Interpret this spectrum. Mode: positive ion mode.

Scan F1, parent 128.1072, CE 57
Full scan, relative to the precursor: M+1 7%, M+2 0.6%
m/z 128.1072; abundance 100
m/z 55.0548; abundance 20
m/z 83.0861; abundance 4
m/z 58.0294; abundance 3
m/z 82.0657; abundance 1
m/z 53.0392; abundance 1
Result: Assigned ions: 83.0861 C6H11+, 58.0294 C2H4NO+, 55.0548 C4H7+. Composition C7H14NO+; not identified further. (p = 1.00). RT 0.4 min.

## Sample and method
Instrument: Thermo Q Exactive HF hybrid Orbitrap
Run details: dose: 20 µM; medium: Brain Heart Infusion; material: bacterial growth medium; run type: medium control; chromatography: HILIC; ACQUITY UPLC BEH Amide (150 x 2.1mm,1.7um); sample source: bacterial growth media
Data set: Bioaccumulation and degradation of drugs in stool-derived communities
